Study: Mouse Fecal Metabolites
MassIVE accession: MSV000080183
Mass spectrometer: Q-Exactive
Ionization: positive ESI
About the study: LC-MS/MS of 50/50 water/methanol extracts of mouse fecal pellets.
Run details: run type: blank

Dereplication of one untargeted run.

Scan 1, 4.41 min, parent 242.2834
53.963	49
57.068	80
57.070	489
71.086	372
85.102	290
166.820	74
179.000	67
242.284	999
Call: The ion is C16H36N+.
Assigned peaks: m/z 57.070 C4H9+ | m/z 71.086 C5H11+ | m/z 85.102 C6H13+ | m/z 242.284 C16H36N+ precursor

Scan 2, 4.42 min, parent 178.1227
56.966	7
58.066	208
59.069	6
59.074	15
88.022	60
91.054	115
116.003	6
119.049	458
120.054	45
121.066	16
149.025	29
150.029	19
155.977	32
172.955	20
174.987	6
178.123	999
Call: The ion is C11H16NO+.
Structure candidates for C11H16NO [M]+, most likely first: (3-formylphenyl)methyl-trimethylazanium, C[N+](C)(C)Cc1cccc(C=O)c1: 0.28 | (2-formylphenyl)methyl-trimethylazanium, C[N+](C)(C)Cc1ccccc1C=O: 0.27 | trimethyl(phenacyl)azanium, C[N+](C)(C)CC(=O)c1ccccc1: 0.16 | (4-formylphenyl)methyl-trimethylazanium, C[N+](C)(C)Cc1ccc(C=O)cc1: 0.04 | something else: 0.25
Assigned peaks: m/z 58.066 C3H8N+ | m/z 91.054 C7H7+ (C4H9NO lost) | m/z 119.049 C8H7O+ (C3H9N lost) | m/z 178.123 C11H16NO+ precursor

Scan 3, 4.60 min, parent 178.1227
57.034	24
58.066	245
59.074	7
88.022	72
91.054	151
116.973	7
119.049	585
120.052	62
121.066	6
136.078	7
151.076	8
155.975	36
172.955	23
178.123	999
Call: The ion is C11H16NO+.
Structure candidates for C11H16NO [M]+, most likely first: (3-formylphenyl)methyl-trimethylazanium, C[N+](C)(C)Cc1cccc(C=O)c1: 0.29 | (2-formylphenyl)methyl-trimethylazanium, C[N+](C)(C)Cc1ccccc1C=O: 0.27 | trimethyl(phenacyl)azanium, C[N+](C)(C)CC(=O)c1ccccc1: 0.16 | (4-formylphenyl)methyl-trimethylazanium, C[N+](C)(C)Cc1ccc(C=O)cc1: 0.04 | something else: 0.24
Assigned peaks: m/z 57.034 C3H5O+ | m/z 58.066 C3H8N+ | m/z 91.054 C7H7+ (C4H9NO lost) | m/z 119.049 C8H7O+ (C3H9N lost) | m/z 178.123 C11H16NO+ precursor

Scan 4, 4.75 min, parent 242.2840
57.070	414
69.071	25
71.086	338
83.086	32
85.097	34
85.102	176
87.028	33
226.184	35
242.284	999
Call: The ion is C16H36N+. Class: Organonitrogen compounds.
Assigned peaks: m/z 57.070 C4H9+ | m/z 69.071 C5H9+ | m/z 71.086 C5H11+ | m/z 83.086 C6H11+ | m/z 85.102 C6H13+ | m/z 242.284 C16H36N+ precursor

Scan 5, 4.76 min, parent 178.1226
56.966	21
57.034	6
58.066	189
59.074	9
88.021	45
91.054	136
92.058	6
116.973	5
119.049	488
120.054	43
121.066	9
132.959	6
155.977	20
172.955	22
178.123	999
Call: The ion is C11H16NO+.
Structure candidates for C11H16NO [M]+, most likely first: (3-formylphenyl)methyl-trimethylazanium, C[N+](C)(C)Cc1cccc(C=O)c1: 0.29 | (2-formylphenyl)methyl-trimethylazanium, C[N+](C)(C)Cc1ccccc1C=O: 0.27 | trimethyl(phenacyl)azanium, C[N+](C)(C)CC(=O)c1ccccc1: 0.16 | (4-formylphenyl)methyl-trimethylazanium, C[N+](C)(C)Cc1ccc(C=O)cc1: 0.04 | something else: 0.24
Assigned peaks: m/z 58.066 C3H8N+ | m/z 91.054 C7H7+ (C4H9NO lost) | m/z 119.049 C8H7O+ (C3H9N lost) | m/z 178.123 C11H16NO+ precursor

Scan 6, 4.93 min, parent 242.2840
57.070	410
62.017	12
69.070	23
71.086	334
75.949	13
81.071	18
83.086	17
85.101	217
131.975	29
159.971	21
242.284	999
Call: The ion is C16H36N+. Class: Organonitrogen compounds.
Assigned peaks: m/z 57.070 C4H9+ | m/z 69.070 C5H9+ | m/z 71.086 C5H11+ | m/z 83.086 C6H11+ | m/z 85.101 C6H13+ | m/z 242.284 C16H36N+ precursor

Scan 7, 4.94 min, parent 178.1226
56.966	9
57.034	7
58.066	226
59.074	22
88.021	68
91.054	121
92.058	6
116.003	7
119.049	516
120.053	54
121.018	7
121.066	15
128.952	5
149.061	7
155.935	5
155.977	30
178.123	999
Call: The ion is C11H16NO+. Class: Benzene and substituted derivatives.
Structure candidates for C11H16NO [M]+, most likely first: (3-formylphenyl)methyl-trimethylazanium, C[N+](C)(C)Cc1cccc(C=O)c1: 0.29 | (2-formylphenyl)methyl-trimethylazanium, C[N+](C)(C)Cc1ccccc1C=O: 0.27 | trimethyl(phenacyl)azanium, C[N+](C)(C)CC(=O)c1ccccc1: 0.16 | (4-formylphenyl)methyl-trimethylazanium, C[N+](C)(C)Cc1ccc(C=O)cc1: 0.04 | something else: 0.24
Assigned peaks: m/z 58.066 C3H8N+ | m/z 91.054 C7H7+ (C4H9NO lost) | m/z 119.049 C8H7O+ (C3H9N lost) | m/z 178.123 C11H16NO+ precursor

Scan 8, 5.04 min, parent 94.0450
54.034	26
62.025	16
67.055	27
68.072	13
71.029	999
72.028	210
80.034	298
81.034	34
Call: Unknown.

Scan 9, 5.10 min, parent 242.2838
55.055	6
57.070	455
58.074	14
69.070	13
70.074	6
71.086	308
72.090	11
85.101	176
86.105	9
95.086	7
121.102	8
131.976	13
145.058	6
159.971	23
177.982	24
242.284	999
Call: The ion is C16H36N+.
Assigned peaks: m/z 57.070 C4H9+ | m/z 71.086 C5H11+ | m/z 85.101 C6H13+ | m/z 242.284 C16H36N+ precursor

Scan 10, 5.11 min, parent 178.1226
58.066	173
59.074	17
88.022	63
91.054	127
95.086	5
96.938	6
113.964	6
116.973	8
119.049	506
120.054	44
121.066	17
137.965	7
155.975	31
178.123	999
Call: The ion is C11H16NO+.
Structure candidates for C11H16NO [M]+, most likely first: (3-formylphenyl)methyl-trimethylazanium, C[N+](C)(C)Cc1cccc(C=O)c1: 0.29 | (2-formylphenyl)methyl-trimethylazanium, C[N+](C)(C)Cc1ccccc1C=O: 0.27 | trimethyl(phenacyl)azanium, C[N+](C)(C)CC(=O)c1ccccc1: 0.16 | (4-formylphenyl)methyl-trimethylazanium, C[N+](C)(C)Cc1ccc(C=O)cc1: 0.04 | something else: 0.24
Assigned peaks: m/z 58.066 C3H8N+ | m/z 91.054 C7H7+ (C4H9NO lost) | m/z 119.049 C8H7O+ (C3H9N lost) | m/z 178.123 C11H16NO+ precursor

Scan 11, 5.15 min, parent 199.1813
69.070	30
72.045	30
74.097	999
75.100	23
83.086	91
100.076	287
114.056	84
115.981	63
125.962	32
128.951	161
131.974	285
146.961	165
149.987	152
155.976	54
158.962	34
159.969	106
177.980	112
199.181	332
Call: Ion C11H23N2O+, likely [M+H]+ of C11H22N2O; structure open.
Structure candidates for C11H22N2O [M+H]+, most likely first: 3-cyclohexyl-1,1-diethylurea, CCN(CC)C(=O)NC1CCCCC1: 0.16 | 3-(cyclopentylmethyl)-1,1-diethylurea, CCN(CC)C(=O)NCC1CCCC1: 0.03 | something else: 0.81
Assigned peaks: m/z 74.097 C4H12N+ | m/z 83.086 C6H11+ | m/z 100.076 C5H10NO+ (C6H13N lost) | m/z 199.181 C11H23N2O+ precursor

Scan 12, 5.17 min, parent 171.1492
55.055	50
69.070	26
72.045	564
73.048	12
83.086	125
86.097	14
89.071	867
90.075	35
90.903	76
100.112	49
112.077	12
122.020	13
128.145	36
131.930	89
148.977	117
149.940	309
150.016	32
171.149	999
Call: Ion C9H19N2O+, likely [M+H]+ of C9H18N2O; structure open.
Assigned peaks: m/z 55.055 C4H7+ | m/z 72.045 C3H6NO+ (C6H13N lost) | m/z 83.086 C6H11+ (C3H8N2O lost) | m/z 89.071 C3H9N2O+ (C6H10 lost) | m/z 100.112 C6H14N+ (C3H5NO lost) | m/z 171.149 C9H19N2O+ precursor

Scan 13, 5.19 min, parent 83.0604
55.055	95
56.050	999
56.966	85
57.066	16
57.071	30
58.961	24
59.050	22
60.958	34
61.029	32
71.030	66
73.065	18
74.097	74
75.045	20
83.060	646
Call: Ion C4H7N2+, likely [M+H]+ of C4H6N2; structure open.
Structure candidates for C4H6N2 [M+H]+, most likely first: Fomepizole, Cc1cn[nH]c1: 0.48 | 4-methylimidazole, Cc1cnc[nH]1: 0.06 | something else: 0.46
Assigned peaks: m/z 56.050 C3H6N+ (HCN lost) | m/z 83.060 C4H7N2+ precursor

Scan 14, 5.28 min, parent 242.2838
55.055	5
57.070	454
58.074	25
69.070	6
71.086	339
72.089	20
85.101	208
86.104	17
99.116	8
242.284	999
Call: The ion is C16H36N+.
Assigned peaks: m/z 57.070 C4H9+ | m/z 71.086 C5H11+ | m/z 85.101 C6H13+ | m/z 242.284 C16H36N+ precursor

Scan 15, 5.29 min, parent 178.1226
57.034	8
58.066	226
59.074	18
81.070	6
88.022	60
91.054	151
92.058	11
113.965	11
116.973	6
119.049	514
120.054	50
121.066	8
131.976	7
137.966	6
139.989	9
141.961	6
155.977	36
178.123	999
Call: The ion is C11H16NO+.
Structure candidates for C11H16NO [M]+, most likely first: (3-formylphenyl)methyl-trimethylazanium, C[N+](C)(C)Cc1cccc(C=O)c1: 0.29 | (2-formylphenyl)methyl-trimethylazanium, C[N+](C)(C)Cc1ccccc1C=O: 0.27 | trimethyl(phenacyl)azanium, C[N+](C)(C)CC(=O)c1ccccc1: 0.16 | (4-formylphenyl)methyl-trimethylazanium, C[N+](C)(C)Cc1ccc(C=O)cc1: 0.04 | something else: 0.24
Assigned peaks: m/z 58.066 C3H8N+ | m/z 91.054 C7H7+ (C4H9NO lost) | m/z 119.049 C8H7O+ (C3H9N lost) | m/z 178.123 C11H16NO+ precursor

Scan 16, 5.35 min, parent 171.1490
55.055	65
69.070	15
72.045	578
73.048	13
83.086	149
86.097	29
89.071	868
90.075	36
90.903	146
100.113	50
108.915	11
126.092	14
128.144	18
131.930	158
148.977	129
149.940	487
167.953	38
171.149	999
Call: Ion C9H19N2O+, likely [M+H]+ of C9H18N2O; structure open.
Assigned peaks: m/z 55.055 C4H7+ | m/z 72.045 C3H6NO+ (C6H13N lost) | m/z 83.086 C6H11+ (C3H8N2O lost) | m/z 89.071 C3H9N2O+ (C6H10 lost) | m/z 100.113 C6H14N+ (C3H5NO lost) | m/z 171.149 C9H19N2O+ precursor

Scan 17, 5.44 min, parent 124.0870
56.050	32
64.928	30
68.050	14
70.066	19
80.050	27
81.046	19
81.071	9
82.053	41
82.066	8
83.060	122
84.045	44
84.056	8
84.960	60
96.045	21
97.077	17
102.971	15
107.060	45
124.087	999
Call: The ion is C6H10N3+.
Assigned peaks: m/z 56.050 C3H6N+ (C3H4N2 lost) | m/z 68.050 C4H6N+ (C2H4N2 lost) | m/z 70.066 C4H8N+ (C2H2N2 lost) | m/z 80.050 C5H6N+ (CH4N2 lost) | m/z 81.046 C4H5N2+ (C2H5N lost) | m/z 82.066 C5H8N+ (CH2N2 lost) | m/z 83.060 C4H7N2+ (C2H3N lost) | m/z 84.056 C3H6N3+ (C3H4 lost) | m/z 97.077 C5H9N2+ (HCN lost) | m/z 107.060 C6H7N2+ (NH3 lost) | m/z 124.087 C6H10N3+ precursor

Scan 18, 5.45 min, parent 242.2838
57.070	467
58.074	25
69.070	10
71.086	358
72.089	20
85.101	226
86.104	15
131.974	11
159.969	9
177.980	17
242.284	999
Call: The ion is C16H36N+.
Assigned peaks: m/z 57.070 C4H9+ | m/z 71.086 C5H11+ | m/z 85.101 C6H13+ | m/z 242.284 C16H36N+ precursor

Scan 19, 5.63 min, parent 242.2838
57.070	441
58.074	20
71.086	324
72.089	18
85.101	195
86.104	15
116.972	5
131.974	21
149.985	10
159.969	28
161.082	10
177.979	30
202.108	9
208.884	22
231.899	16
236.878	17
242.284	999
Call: The ion is C16H36N+. Class: Organonitrogen compounds.
Assigned peaks: m/z 57.070 C4H9+ | m/z 71.086 C5H11+ | m/z 85.101 C6H13+ | m/z 242.284 C16H36N+ precursor

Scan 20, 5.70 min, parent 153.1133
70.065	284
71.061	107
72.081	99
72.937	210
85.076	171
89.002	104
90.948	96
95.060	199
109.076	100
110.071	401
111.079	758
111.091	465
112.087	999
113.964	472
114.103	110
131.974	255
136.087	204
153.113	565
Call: The ion is C7H13N4+.
Assigned peaks: m/z 70.065 C4H8N+ (C3H5N3 lost) | m/z 71.061 C3H7N2+ (C4H6N2 lost) | m/z 72.081 C4H10N+ (C3H3N3 lost) | m/z 85.076 C4H9N2+ (C3H4N2 lost) | m/z 95.060 C5H7N2+ (C2H6N2 lost) | m/z 109.076 C6H9N2+ (CH4N2 lost) | m/z 110.071 C5H8N3+ (C2H5N lost) | m/z 111.091 C6H11N2+ (CH2N2 lost) | m/z 112.087 C5H10N3+ (C2H3N lost) | m/z 114.103 C5H12N3+ (C2HN lost) | m/z 136.087 C7H10N3+ (NH3 lost) | m/z 153.113 C7H13N4+ precursor

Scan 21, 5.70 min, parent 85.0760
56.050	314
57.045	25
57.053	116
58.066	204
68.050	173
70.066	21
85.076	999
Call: The ion is C4H9N2+.
Assigned peaks: m/z 56.050 C3H6N+ (CH3N lost) | m/z 57.045 C2H5N2+ (C2H4 lost) | m/z 58.066 C3H8N+ (HCN lost) | m/z 68.050 C4H6N+ (NH3 lost) | m/z 85.076 C4H9N2+ precursor

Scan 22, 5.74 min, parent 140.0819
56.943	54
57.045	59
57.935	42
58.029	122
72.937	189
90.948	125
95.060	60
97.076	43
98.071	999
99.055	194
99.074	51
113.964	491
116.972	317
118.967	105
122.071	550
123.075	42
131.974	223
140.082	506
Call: Ion C6H10N3O+, likely [M+H]+ of C6H9N3O; structure open.
Assigned peaks: m/z 57.045 C2H5N2+ (C4H5NO lost) | m/z 58.029 C2H4NO+ (C4H6N2 lost) | m/z 95.060 C5H7N2+ (CH3NO lost) | m/z 97.076 C5H9N2+ (HNCO lost) | m/z 98.071 C4H8N3+ (C2H2O lost) | m/z 99.055 C4H7N2O+ (C2H3N lost) | m/z 122.071 C6H8N3+ (H2O lost) | m/z 140.082 C6H10N3O+ precursor

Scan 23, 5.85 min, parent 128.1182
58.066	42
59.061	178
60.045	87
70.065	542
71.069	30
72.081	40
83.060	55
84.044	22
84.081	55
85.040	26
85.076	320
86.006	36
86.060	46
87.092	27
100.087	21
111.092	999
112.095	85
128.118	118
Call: The ion is C6H14N3+.
Structure candidates for C6H13N3 [M+H]+, most likely first: 2-(2-methyl-4,5-dihydroimidazol-1-yl)ethanamine, CC1=NCCN1CCN: 0.10 | something else: 0.90
Assigned peaks: m/z 58.066 C3H8N+ (C3H6N2 lost) | m/z 59.061 C2H7N2+ (C4H7N lost) | m/z 70.065 C4H8N+ (C2H6N2 lost) | m/z 72.081 C4H10N+ (C2H4N2 lost) | m/z 83.060 C4H7N2+ (C2H7N lost) | m/z 84.081 C5H10N+ (CH4N2 lost) | m/z 85.076 C4H9N2+ (C2H5N lost) | m/z 111.092 C6H11N2+ (NH3 lost) | m/z 128.118 C6H14N3+ precursor

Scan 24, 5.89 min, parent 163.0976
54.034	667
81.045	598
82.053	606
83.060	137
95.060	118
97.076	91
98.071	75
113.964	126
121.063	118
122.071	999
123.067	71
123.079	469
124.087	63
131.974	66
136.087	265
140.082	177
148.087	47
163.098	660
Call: The ion is C8H11N4+.
Assigned peaks: m/z 54.034 C3H4N+ | m/z 81.045 C4H5N2+ (C4H6N2 lost) | m/z 83.060 C4H7N2+ (C4H4N2 lost) | m/z 95.060 C5H7N2+ (C3H4N2 lost) | m/z 97.076 C5H9N2+ (C3H2N2 lost) | m/z 98.071 C4H8N3+ (C4H3N lost) | m/z 121.063 C6H7N3+• | m/z 122.071 C6H8N3+ (C2H3N lost) | m/z 123.067 C5H7N4+ (C3H4 lost) | m/z 123.079 C6H9N3+• | m/z 124.087 C6H10N3+ (C2HN lost) | m/z 136.087 C7H10N3+ (HCN lost) | m/z 163.098 C8H11N4+ precursor

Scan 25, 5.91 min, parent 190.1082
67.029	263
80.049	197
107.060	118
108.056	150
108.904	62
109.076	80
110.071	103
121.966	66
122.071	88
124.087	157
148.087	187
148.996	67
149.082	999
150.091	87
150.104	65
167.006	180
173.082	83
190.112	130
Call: The ion is C9H12N5+.
Assigned peaks: m/z 67.029 C3H3N2+ | m/z 80.049 C5H6N+ | m/z 107.060 C6H7N2+ (C3H5N3 lost) | m/z 108.056 C5H6N3+ (C4H6N2 lost) | m/z 109.076 C6H9N2+ (C3H3N3 lost) | m/z 110.071 C5H8N3+ (C4H4N2 lost) | m/z 122.071 C6H8N3+ (C3H4N2 lost) | m/z 124.087 C6H10N3+ (C3H2N2 lost) | m/z 148.087 C8H10N3+ (CH2N2 lost) | m/z 149.082 C7H9N4+ (C2H3N lost) | m/z 173.082 C9H9N4+ (NH3 lost)

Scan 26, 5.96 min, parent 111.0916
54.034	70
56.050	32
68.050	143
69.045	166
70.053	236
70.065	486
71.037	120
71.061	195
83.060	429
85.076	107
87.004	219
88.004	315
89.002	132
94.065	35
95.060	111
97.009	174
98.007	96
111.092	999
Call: The ion is C6H11N2+.
Assigned peaks: m/z 54.034 C3H4N+ (C3H7N lost) | m/z 56.050 C3H6N+ (C3H5N lost) | m/z 68.050 C4H6N+ (C2H5N lost) | m/z 69.045 C3H5N2+ (C3H6 lost) | m/z 70.065 C4H8N+ (C2H3N lost) | m/z 71.061 C3H7N2+ (C3H4 lost) | m/z 83.060 C4H7N2+ (C2H4 lost) | m/z 85.076 C4H9N2+ (C2H2 lost) | m/z 94.065 C6H8N+ (NH3 lost) | m/z 95.060 C5H7N2+ (CH4 lost) | m/z 111.092 C6H11N2+ precursor

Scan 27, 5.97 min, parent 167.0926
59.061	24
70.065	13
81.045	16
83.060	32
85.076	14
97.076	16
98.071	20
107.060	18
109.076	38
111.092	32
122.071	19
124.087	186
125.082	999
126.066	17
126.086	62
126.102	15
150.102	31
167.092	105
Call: Ion C7H11N4O+, likely [M+H]+ of C7H10N4O; structure open.
Structure candidates for C7H10N4O [M+H]+, most likely first: CC(=O)Nc1nc(C)nc(C)n1 (in silico): 0.06 | CC(=O)Nc1nnc(C)c(C)n1 (in silico): 0.05 | N-[6-(methylamino)pyrimidin-4-yl]acetamide, CNc1cc(NC(C)=O)ncn1: 0.04 | something else: 0.85
Assigned peaks: m/z 124.087 C6H10N3+ (HNCO lost) | m/z 125.082 C5H9N4+ (C2H2O lost) | m/z 167.092 C7H11N4O+ precursor

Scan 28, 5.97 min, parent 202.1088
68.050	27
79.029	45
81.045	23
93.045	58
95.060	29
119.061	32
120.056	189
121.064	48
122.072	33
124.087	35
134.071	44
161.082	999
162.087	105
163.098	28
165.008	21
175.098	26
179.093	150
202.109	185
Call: The ion is C10H12N5+.
Assigned peaks: m/z 79.029 C4H3N2+ | m/z 93.045 C5H5N2+ | m/z 120.056 C6H6N3+ (C4H6N2 lost) | m/z 134.071 C7H8N3+ (C3H4N2 lost) | m/z 161.082 C8H9N4+ (C2H3N lost) | m/z 202.109 C10H12N5+ precursor

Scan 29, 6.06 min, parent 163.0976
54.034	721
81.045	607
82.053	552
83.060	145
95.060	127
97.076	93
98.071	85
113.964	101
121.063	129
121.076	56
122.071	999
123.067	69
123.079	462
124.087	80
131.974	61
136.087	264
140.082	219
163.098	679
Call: The ion is C8H11N4+.
Assigned peaks: m/z 54.034 C3H4N+ | m/z 81.045 C4H5N2+ (C4H6N2 lost) | m/z 83.060 C4H7N2+ (C4H4N2 lost) | m/z 95.060 C5H7N2+ (C3H4N2 lost) | m/z 97.076 C5H9N2+ (C3H2N2 lost) | m/z 98.071 C4H8N3+ (C4H3N lost) | m/z 121.063 C6H7N3+• | m/z 121.076 C7H9N2+ (CH2N2 lost) | m/z 122.071 C6H8N3+ (C2H3N lost) | m/z 123.067 C5H7N4+ (C3H4 lost) | m/z 123.079 C6H9N3+• | m/z 124.087 C6H10N3+ (C2HN lost) | m/z 136.087 C7H10N3+ (HCN lost) | m/z 163.098 C8H11N4+ precursor
